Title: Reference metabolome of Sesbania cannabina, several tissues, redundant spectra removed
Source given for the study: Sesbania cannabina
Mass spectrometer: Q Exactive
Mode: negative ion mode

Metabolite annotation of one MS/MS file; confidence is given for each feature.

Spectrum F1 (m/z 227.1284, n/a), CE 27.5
big peaks, over 20%: [183.138 [C11H19O2-]]
mid-size peaks, 5 to 20%: [165.128 [C11H17O-] 184.142 227.128 [C12H19O4- precursor]]
small peaks, up to 5%: [209.118]
Call: Composition C12H19O4-; not identified further. Class: Fatty Acyls. (p = 1.00)

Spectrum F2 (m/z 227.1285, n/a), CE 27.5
big peaks, over 20%: [183.138 [C11H19O2-]]
mid-size peaks, 5 to 20%: [165.128 [C11H17O-] 184.142 227.128 [C12H19O4- precursor]]
Call: Composition C12H19O4-; not identified further. Class: Fatty Acyls. (p = 1.00)

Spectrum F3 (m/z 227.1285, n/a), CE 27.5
big peaks, over 20%: [183.138 [C11H19O2-]]
mid-size peaks, 5 to 20%: [165.128 [C11H17O-] 184.142 227.128 [C12H19O4- precursor]]
small peaks, up to 5%: [209.118]
Call: Composition C12H19O4-; not identified further. Class: Fatty Acyls. (p = 1.00)

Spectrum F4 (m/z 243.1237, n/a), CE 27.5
big peaks, over 20%: [99.008 181.123 [C11H17O2-] 199.133 [C11H19O3-] 207.102 [C12H15O3-] 225.113 [C12H17O4-] 243.124 [C12H19O5- precursor]]
mid-size peaks, 5 to 20%: [97.028 125.096 163.112 [C11H15O-] 226.117]
small peaks, up to 5%: [71.049 97.064 109.065 110.036 142.026 155.143 182.126 197.118 [C11H17O3-] 208.106]
Call: [M-H]- of 4-Oxododecanedioic acid (C12H20O5); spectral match. O=C(O)CCCCCCCC(=O)CCC(=O)O. Belongs to Organic acids and derivatives / Keto acids and derivatives.

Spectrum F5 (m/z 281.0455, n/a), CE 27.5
big peaks, over 20%: [251.035 252.043 [C15H8O4-•] 253.050 [C15H9O4-] 281.046 [C16H9O5- precursor]]
mid-size peaks, 5 to 20%: [195.044 197.061 [C13H9O2-] 207.045 209.060 223.040 225.056 [C14H9O3-] 254.054]
small peaks, up to 5%: [59.012 65.002 117.034 167.049 180.058 183.045 [C12H7O2-] 196.050 208.052 211.039 224.046 235.041 279.029]
Call: Level 3: C16H10O5 | [M-H]- | Pseudobaptigenin or isomer | c1c(-c2coc3cc(O)ccc3c2=O)ccc2c1OCO2. (Phenylpropanoids and polyketides > Isoflavonoids)

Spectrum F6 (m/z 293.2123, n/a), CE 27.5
big peaks, over 20%: [293.212 [C18H29O3- precursor]]
mid-size peaks, 5 to 20%: [195.138 [C12H19O2-] 223.134 [C13H19O3-] 275.201 [C18H27O2-]]
small peaks, up to 5%: [57.033 59.012 71.013 89.023 111.080 113.096 121.101 136.088 167.107 171.102 179.143 [C12H19O-] 181.123 192.114 193.159 196.144 205.122 205.159 [C14H21O-] 211.133 [C12H19O3-] 220.147 [C14H20O2-•] 221.154 224.138 228.137 231.211 235.169 236.105 239.129 249.186 [C16H25O2-] 249.218 256.132 265.217 [C17H29O2-] 276.203]
Call: Composition C18H29O3-; not identified further. Class: Fatty Acyls. (p = 1.00)

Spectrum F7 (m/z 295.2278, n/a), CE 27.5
big peaks, over 20%: [209.154 [C13H21O2-] 223.170 [C14H23O2-] 277.217 [C18H29O2-] 295.228 [C18H31O3- precursor]]
mid-size peaks, 5 to 20%: [59.012]
small peaks, up to 5%: [71.012 89.023 147.963 210.158 224.174 278.220 293.211]
Call: Composition C18H31O3-; not identified further. Class: Fatty Acyls. (p = 1.00)

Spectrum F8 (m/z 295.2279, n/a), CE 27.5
big peaks, over 20%: [195.138 [C12H19O2-] 277.217 [C18H29O2-] 295.228 [C18H31O3- precursor]]
small peaks, up to 5%: [57.033 59.013 71.013 83.049 97.065 113.096 177.128 179.143 [C12H19O-] 196.142 251.237 259.207 278.221]
Call: Composition C18H31O3-; not identified further. Class: Fatty Acyls. (p = 1.00)

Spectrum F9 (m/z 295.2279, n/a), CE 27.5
big peaks, over 20%: [195.138 [C12H19O2-] 277.217 [C18H29O2-] 295.228 [C18H31O3- precursor]]
small peaks, up to 5%: [57.033 59.013 83.049 97.065 113.096 171.101 177.128 [C12H17O-] 179.143 [C12H19O-] 181.122 196.142 278.221]
Call: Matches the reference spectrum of FA 18:2;O: C18H32O3, ion [M-H]-. Compound class: fatty acid.

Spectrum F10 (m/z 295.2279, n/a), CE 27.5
big peaks, over 20%: [195.138 [C12H19O2-] 277.217 [C18H29O2-] 295.228 [C18H31O3- precursor]]
small peaks, up to 5%: [57.033 59.013 71.013 83.049 97.065 113.096 177.128 179.143 [C12H19O-] 196.142 251.237 259.207 278.221]
Call: Composition C18H31O3-; not identified further. Class: Fatty Acyls. (p = 1.00)

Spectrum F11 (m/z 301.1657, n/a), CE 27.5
big peaks, over 20%: [71.013 125.023 [C6H5O3-] 151.039 211.133 [C12H19O3-]]
mid-size peaks, 5 to 20%: [59.013 69.033 97.028 108.021 109.029 121.028 123.044 134.036 135.044 [C8H7O2-] 137.023 138.031 [C7H6O3-•] 163.039 [C9H7O3-] 165.128 [C11H17O-] 183.138 [C11H19O2-] 212.137 241.144 [C13H21O4-] 254.058 255.066 271.061 283.062 286.085]
small peaks, up to 5%: [81.033 93.033 111.044 [C6H7O2-] 149.024 [C8H5O3-] 213.150 225.055 227.071 253.052 253.145 [C14H21O4-] 255.160 265.144 [C15H21O4-]]
Call: Composition C15H25O6-; not identified further. (p = 0.97)

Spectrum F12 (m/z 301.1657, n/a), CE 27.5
big peaks, over 20%: [71.013 125.023 [C6H5O3-] 151.039 211.133 [C12H19O3-]]
mid-size peaks, 5 to 20%: [59.013 69.033 97.028 108.021 109.029 121.028 123.044 134.036 135.044 [C8H7O2-] 137.023 138.031 [C7H6O3-•] 163.039 [C9H7O3-] 165.128 [C11H17O-] 183.138 [C11H19O2-] 212.137 241.144 [C13H21O4-] 254.058 255.066 271.061 283.062 286.085]
small peaks, up to 5%: [81.033 93.033 111.044 [C6H7O2-] 149.024 [C8H5O3-] 213.150 225.055 227.071 253.052 253.145 [C14H21O4-] 255.160 265.144 [C15H21O4-]]
Call: Composition C15H25O6-; not identified further. (p = 0.97)

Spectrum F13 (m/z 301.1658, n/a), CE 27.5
big peaks, over 20%: [183.138 [C11H19O2-]]
mid-size peaks, 5 to 20%: [184.142 227.129 [C12H19O4-] 301.166 [C15H25O6- precursor]]
small peaks, up to 5%: [59.013 165.128 [C11H17O-] 209.118 257.129]
Call: Composition C15H25O6-; not identified further. (p = 1.00)

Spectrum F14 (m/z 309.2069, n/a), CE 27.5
big peaks, over 20%: [111.080 197.118 [C11H17O3-] 291.197 [C18H27O3-] 309.207 [C18H29O4- precursor]]
mid-size peaks, 5 to 20%: [70.029 169.123 [C10H17O2-] 198.122 211.134 [C12H19O3-]]
small peaks, up to 5%: [153.128 181.123 199.133 209.154 227.128 251.164 263.201 265.182 273.186]
Call: Composition C18H29O4-; not identified further. (p = 1.00)

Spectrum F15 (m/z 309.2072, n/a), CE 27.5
big peaks, over 20%: [111.080 197.118 [C11H17O3-] 309.207 [C18H29O4- precursor]]
mid-size peaks, 5 to 20%: [169.122 198.121 211.133 [C12H19O3-] 263.202 [C17H27O2-] 291.196 [C18H27O3-]]
small peaks, up to 5%: [58.005 127.075 151.112 153.128 181.122 199.133 [C11H19O3-] 227.128 265.181]
Call: Composition C18H29O4-; not identified further. (p = 1.00)

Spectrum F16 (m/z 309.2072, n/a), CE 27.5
big peaks, over 20%: [171.102 [C9H15O3-] 209.154 [C13H21O2-] 291.197 [C18H27O3-] 309.207 [C18H29O4- precursor]]
mid-size peaks, 5 to 20%: [97.028 111.080 137.096 [C9H13O-] 151.039 [C8H7O3-] 151.076 [C9H11O2-] 152.084 [C9H12O2-•] 165.128 [C11H17O-] 197.117 247.207 [C17H27O-] 265.181 [C16H25O3-] 273.186 [C18H25O2-] 292.199]
small peaks, up to 5%: [57.033 59.013 69.033 97.065 99.007 113.096 119.086 125.096 163.112 179.143 181.123 185.117 193.086 193.159 195.103 208.111 209.118 211.135 223.133 252.100]
Call: Composition C18H29O4-; not identified further. (p = 1.00)

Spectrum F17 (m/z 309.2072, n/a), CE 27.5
big peaks, over 20%: [137.096 [C9H13O-] 171.102 [C9H15O3-] 185.118 [C10H17O3-] 291.197 [C18H27O3-] 309.207 [C18H29O4- precursor]]
mid-size peaks, 5 to 20%: [69.033 111.080 119.086 [C9H11-] 125.096 155.107 [C9H15O2-] 183.103 [C10H15O3-] 197.118 [C11H17O3-] 201.112 213.113 [C11H17O4-] 273.185 [C18H25O2-]]
small peaks, up to 5%: [57.033 58.005 59.013 83.049 107.086 172.105 209.155 211.134 [C12H19O3-] 229.195 230.170 265.181]
Call: Composition C18H29O4-; not identified further. Class: Fatty Acyls. (p = 1.00)

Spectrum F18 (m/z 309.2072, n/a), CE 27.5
big peaks, over 20%: [209.118 [C12H17O3-] 291.197 [C18H27O3-] 309.206 [C18H29O4- precursor]]
mid-size peaks, 5 to 20%: [83.013 125.096 139.112 163.112 [C11H15O-] 165.128 167.107 [C10H15O2-] 181.123 [C11H17O2-] 247.207 [C17H27O-] 273.186 [C18H25O2-] 292.200]
small peaks, up to 5%: [55.018 57.033 59.013 81.033 83.049 97.065 111.080 123.045 123.080 125.060 126.956 137.097 151.112 191.107 193.160 [C13H21O-] 197.118 210.121 265.217 [C17H29O2-]]
Call: Composition C18H29O4-; not identified further. Class: Fatty Acyls. (p = 1.00)
